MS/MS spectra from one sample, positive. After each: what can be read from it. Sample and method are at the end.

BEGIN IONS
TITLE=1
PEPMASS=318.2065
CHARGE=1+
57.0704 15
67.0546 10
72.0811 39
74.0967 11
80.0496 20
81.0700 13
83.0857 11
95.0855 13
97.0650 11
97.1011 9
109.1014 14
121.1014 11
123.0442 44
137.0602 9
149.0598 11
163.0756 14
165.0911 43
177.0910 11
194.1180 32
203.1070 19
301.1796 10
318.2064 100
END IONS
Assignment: Ion formula C19H28NO3+; adduct and structure open. Estimated probability 0.99. Retention 4.4 min.

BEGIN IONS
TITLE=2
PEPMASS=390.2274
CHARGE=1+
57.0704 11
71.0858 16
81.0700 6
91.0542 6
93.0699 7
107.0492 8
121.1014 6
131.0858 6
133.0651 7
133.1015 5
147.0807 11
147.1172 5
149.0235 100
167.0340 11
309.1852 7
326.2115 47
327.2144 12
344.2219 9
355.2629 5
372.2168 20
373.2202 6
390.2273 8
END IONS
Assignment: Fragment formulas: 372.2168 C22H30NO4+, 326.2115 C21H28NO2+, 149.0235 C8H5O3+, 71.0858 C5H11+. Ion formula C22H32NO5+; adduct and structure open. Estimated probability 0.99. Retention 4.1 min.

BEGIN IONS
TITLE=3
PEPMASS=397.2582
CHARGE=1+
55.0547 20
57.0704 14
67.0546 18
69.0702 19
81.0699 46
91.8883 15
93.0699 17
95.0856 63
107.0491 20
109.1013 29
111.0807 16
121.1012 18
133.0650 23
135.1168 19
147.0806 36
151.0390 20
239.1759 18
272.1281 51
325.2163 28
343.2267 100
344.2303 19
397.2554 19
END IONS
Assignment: Ion C22H37O6+, likely [M+H]+ of C22H36O6; structure open. Estimated probability 0.96. Retention 4.4 min.

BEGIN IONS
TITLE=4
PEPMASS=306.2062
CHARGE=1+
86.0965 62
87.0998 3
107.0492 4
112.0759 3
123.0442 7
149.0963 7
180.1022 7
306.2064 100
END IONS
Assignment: Ion C18H28NO3+, likely [M+H]+ of C18H27NO3; structure open. Class: Piperidines. Estimated probability 0.95. Retention 4.2 min.
Possible structures for C18H27NO3 [M+H]+ (probability): O=C(CCCCCCc1ccc(O)c(O)c1)N1CCCCC1 (in silico), p=0.23 | something else, p=0.77

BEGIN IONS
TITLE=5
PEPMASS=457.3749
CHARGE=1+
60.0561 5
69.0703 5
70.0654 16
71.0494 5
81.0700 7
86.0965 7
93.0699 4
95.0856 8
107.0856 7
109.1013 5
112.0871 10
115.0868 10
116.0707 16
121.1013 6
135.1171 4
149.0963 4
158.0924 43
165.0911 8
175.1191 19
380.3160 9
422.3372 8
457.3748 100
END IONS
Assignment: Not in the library, but it fragments like a known compound (CC(CCC(=O)NC(CCCN=C(N)N)C(=O)O)C1CCC2C3CCC4CC(O)CCC4(C)C3CCC12C) offset by -76.0313 = -C6H4. Likely C24H48N4O4, observed as [M+H]+. The formula is firmer than the structure. Retention 4.4 min.

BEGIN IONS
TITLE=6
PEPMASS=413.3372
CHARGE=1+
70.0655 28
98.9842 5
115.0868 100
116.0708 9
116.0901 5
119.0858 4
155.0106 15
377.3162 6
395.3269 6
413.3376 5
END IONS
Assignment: Level 3: related to FA 16:1 amide of ornithine, with +C2H4O (+44.0262 Da). Likely C23H44N2O4, observed as [M+H]+. The scaffold is a hypothesis. Retention 4.6 min.

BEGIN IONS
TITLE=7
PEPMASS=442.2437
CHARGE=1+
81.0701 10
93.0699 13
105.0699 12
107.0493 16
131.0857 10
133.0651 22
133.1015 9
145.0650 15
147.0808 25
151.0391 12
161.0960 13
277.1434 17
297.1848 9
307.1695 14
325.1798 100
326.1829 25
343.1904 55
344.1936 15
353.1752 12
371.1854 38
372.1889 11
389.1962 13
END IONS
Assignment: Peaks explained: 343.1904 C21H27O4+, 325.1798 C21H25O3+. Ion C22H36NO8+, likely [M+NH4]+ of C22H32O8; structure open. Estimated probability 0.96. Retention 3.9 min.

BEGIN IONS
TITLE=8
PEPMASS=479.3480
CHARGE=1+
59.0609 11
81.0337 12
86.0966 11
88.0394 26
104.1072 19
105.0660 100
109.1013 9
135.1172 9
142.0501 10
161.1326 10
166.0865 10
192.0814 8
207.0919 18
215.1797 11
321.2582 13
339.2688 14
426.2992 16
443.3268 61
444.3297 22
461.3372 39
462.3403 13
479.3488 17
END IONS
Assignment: Fragments: 443.3268 C27H43N2O3+, 105.0660 C3H9N2O2+. Ion C27H47N2O5+, likely [M+H]+ of C27H46N2O5; structure open. Estimated probability 0.77. Retention 3.9 min.

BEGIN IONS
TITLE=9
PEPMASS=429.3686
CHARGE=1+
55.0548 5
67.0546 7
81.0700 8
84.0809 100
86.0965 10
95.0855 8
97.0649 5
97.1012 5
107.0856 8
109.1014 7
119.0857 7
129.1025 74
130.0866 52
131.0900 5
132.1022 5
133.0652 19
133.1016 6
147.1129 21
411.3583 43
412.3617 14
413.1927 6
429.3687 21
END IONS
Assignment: Main product ions: 130.0866 C6H12NO2+, 129.1025 C6H13N2O+, 84.0809 C5H10N+. Ion C24H49N2O4+, likely [M+H]+ of C24H48N2O4; structure open. Class: Carboxylic acids and derivatives. Estimated probability 0.94. Retention 4.4 min.
Possible structures for C24H48N2O4 [M+H]+ (probability): 6-amino-2-(12-hydroxyoctadecanoylamino)hexanoic acid, CCCCCCC(O)CCCCCCCCCCC(=O)NC(CCCCN)C(=O)O, p=0.45 | CCCCCCCCCCCCCCCC(O)CC(=O)NC(CCCCN)C(=O)O (in silico), p=0.06 | something else, p=0.49

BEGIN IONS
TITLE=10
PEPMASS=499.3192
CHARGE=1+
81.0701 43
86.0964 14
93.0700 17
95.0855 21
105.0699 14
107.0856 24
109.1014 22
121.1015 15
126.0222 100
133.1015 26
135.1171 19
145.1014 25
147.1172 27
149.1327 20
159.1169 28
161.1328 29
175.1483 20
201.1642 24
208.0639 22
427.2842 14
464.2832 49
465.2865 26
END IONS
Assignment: Ion C26H47N2O5S+, likely [M+NH4]+ of C26H43NO5S; structure open. Class: Steroids and steroid derivatives. Estimated probability 0.70. Retention 4.4 min.

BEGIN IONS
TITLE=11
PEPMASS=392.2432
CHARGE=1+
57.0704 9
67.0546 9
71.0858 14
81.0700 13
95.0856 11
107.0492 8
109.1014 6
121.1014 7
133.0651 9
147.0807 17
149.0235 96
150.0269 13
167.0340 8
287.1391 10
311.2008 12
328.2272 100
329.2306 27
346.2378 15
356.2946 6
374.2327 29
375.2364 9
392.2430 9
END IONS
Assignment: Ion C22H34NO5+, likely [M+H]+ of C22H33NO5; structure open. Estimated probability 0.86. Retention 4.2 min.

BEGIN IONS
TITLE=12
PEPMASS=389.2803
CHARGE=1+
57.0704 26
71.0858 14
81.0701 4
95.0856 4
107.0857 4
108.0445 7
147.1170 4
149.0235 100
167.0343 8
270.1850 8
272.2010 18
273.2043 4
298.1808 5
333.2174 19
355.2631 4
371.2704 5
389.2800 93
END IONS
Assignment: Ion C23H37N2O3+, likely [M+H]+ of C23H36N2O3; structure open. Estimated probability 0.89. Retention 3.9 min.
Possible structures for C23H36N2O3 [M+H]+ (probability): CC(C)(C)NC(=O)C1(O)CCC2C3CCC4NC(=O)C=CC4(C)C3CCC21C, p=0.09 | CC(C)(C)NC(=O)C1CCC2C3CC(O)C4NC(=O)C=CC4(C)C3CCC12C, p=0.04 | CC(C)(C)NC(=O)C1CC(O)C2C3CCC4NC(=O)C=CC4(C)C3CCC12C, p=0.04 | something else, p=0.83

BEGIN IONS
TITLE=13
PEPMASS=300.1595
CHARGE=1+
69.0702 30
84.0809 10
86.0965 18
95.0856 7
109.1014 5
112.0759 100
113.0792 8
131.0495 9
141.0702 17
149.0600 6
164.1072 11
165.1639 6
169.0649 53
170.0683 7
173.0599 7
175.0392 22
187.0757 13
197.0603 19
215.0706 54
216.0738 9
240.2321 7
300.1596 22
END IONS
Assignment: Ion C18H22NO3+, likely [M+H]+ of C18H21NO3; structure open. Estimated probability 0.97. Retention 4.2 min.
Possible structures for C18H21NO3 [M+H]+ (probability): O=C(C=CC=CC=Cc1ccc(O)c(O)c1)N1CCCCC1, p=0.45 | O=C(CC=CC=Cc1ccc2c(c1)OCO2)N1CCCCC1, p=0.09 | something else, p=0.46

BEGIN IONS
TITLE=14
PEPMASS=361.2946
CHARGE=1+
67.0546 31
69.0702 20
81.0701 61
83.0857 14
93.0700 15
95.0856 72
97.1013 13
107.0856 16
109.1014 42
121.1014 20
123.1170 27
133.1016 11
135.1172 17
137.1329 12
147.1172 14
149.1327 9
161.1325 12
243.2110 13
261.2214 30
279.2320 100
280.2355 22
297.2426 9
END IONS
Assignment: Ion C20H41O5+, likely [M+H]+ of C20H40O5; structure open. Class: Fatty Acyls. Estimated probability 0.98. Retention 4.6 min.

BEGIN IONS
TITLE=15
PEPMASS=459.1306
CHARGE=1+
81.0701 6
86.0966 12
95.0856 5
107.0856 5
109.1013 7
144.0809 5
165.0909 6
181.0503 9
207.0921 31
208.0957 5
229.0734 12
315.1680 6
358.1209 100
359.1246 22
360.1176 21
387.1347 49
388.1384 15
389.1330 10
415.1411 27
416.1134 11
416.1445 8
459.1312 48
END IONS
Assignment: C22H21ClN6O2, seen as [M+Na]+; assigned to Losartan carboxylic acid, CCCCc1nc(Cl)c(C(=O)O)n1Cc1ccc(-c2ccccc2-c2nn[nH]n2)cc1. Estimated probability 0.98. Retention 4.3 min.
Possible structures for C22H21ClN6O2 [M+Na]+ (probability): Losartan carboxylic acid, CCCCc1nc(Cl)c(C(=O)O)n1Cc1ccc(-c2ccccc2-c2nn[nH]n2)cc1, p=0.98 | something else, p=0.02

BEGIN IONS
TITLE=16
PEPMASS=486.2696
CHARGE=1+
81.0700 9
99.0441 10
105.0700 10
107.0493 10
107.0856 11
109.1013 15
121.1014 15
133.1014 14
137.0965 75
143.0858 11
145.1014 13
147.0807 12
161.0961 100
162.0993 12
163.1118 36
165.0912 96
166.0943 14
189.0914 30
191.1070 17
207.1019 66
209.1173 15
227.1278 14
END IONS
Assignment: Ion C24H40NO9+, likely [M+NH4]+ of C24H36O9; structure open. Estimated probability 0.93. Retention 4.0 min.

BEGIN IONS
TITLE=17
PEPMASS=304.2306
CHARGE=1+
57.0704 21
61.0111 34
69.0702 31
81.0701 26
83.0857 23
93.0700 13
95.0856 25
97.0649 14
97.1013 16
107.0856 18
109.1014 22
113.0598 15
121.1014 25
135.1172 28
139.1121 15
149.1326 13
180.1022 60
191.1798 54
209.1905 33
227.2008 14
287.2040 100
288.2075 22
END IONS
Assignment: Ion formula C16H34NO2S+; adduct and structure open. Estimated probability 0.92. Retention 4.5 min.

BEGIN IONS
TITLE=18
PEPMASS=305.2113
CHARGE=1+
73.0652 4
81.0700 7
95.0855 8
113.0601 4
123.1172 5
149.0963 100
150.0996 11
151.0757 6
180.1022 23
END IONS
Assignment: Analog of 5'-Carboxy-alpha-chromanol (Cc1c(C)c2c(c(C)c1O)CCC(C)(CCCC(C)C(=O)O)O2); mass difference -15.9949, -O. Likely C19H28O3, observed as [M+H]+. Treat the relationship as a lead only. Retention 4.6 min.

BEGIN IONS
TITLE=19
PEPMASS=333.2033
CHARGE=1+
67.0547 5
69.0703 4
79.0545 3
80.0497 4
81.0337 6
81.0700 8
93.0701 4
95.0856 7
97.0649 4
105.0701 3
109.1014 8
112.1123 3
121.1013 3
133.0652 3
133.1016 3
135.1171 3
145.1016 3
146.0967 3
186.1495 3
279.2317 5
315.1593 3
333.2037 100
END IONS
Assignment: Ion formula C18H30NaO4+; adduct and structure open. This ion alone may not settle the call. Estimated probability 0.98. Retention 4.3 min.

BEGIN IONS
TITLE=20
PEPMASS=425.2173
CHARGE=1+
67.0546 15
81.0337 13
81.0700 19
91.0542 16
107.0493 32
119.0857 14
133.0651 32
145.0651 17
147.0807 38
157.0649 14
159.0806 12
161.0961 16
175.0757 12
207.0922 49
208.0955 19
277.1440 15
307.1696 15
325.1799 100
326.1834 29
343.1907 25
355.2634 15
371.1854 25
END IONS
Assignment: Ion C22H33O8+, likely [M+H]+ of C22H32O8; structure open. Estimated probability 0.96. Retention 3.9 min.
